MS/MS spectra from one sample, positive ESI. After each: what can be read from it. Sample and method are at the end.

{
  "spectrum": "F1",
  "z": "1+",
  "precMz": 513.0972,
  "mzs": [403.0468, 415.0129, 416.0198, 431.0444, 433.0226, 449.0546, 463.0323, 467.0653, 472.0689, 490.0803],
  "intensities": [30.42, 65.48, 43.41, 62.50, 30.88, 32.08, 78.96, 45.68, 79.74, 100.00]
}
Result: No confident match or formula. Retention 408 s.

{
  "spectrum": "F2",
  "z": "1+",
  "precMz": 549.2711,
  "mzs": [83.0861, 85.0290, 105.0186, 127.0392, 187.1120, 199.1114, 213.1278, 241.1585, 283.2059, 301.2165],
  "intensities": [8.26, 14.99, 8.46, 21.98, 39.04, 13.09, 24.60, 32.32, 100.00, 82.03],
  "ion": ["C6H11+", "C4H5O2+", "C3H5O4+", "C6H7O3+", "C13H15O+", "C14H15O+", "C15H17O+", "C17H21O+", "C20H27O+", "C20H29O2+"]
}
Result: C29H41O10+; most likely C29H40O10 as [M+H]+. No structure assigned. Likely class: Prenol lipids. (p = 0.94). Retention 411 s.

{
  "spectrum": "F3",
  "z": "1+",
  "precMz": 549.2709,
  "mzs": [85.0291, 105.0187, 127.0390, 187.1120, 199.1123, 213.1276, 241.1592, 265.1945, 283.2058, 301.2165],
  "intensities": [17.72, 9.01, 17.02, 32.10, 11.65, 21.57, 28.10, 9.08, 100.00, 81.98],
  "ion": ["C4H5O2+", "C3H5O4+", "C6H7O3+", "C13H15O+", "C14H15O+", "C15H17O+", "C17H21O+", "C20H25+", "C20H27O+", "C20H29O2+"]
}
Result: C29H41O10+; most likely C29H40O10 as [M+H]+. No structure assigned. Likely class: Prenol lipids. (p = 0.94). Retention 413 s.

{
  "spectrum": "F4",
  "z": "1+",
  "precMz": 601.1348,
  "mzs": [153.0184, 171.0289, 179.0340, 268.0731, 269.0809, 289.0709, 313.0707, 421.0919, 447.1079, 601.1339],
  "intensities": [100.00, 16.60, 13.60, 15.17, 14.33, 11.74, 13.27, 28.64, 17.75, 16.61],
  "ion": ["C7H5O4+", "C7H7O5+", "C9H7O4+", "C16H12O4+•", "C16H13O4+", "C15H13O6+", "C17H13O6+", "C23H17O8+", "C25H19O8+", "C32H25O12+ (precursor)"]
}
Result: C32H25O12+; most likely C32H24O12 as [M+H]+. No structure assigned. (p = 0.92). Retention 418 s.

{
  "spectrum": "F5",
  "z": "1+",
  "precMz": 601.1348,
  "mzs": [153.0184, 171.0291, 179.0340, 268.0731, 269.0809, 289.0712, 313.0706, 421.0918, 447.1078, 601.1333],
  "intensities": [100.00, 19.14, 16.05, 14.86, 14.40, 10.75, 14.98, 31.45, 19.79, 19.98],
  "ion": ["C7H5O4+", "C7H7O5+", "C9H7O4+", "C16H12O4+•", "C16H13O4+", "C15H13O6+", "C17H13O6+", "C23H17O8+", "C25H19O8+", "C32H25O12+ (precursor)"]
}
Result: C32H25O12+; most likely C32H24O12 as [M+H]+. No structure assigned. (p = 0.92). Retention 419 s.

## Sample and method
Sample origin: Mentha x piperita
Acquired on: Orbitrap Fusion
Study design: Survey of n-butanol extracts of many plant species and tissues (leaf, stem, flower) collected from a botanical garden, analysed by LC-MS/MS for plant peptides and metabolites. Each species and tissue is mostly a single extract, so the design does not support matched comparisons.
Material: leaf
Setting: botanical garden, adult live plants
Dataset: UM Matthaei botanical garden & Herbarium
Keywords: Plant peptides
MassIVE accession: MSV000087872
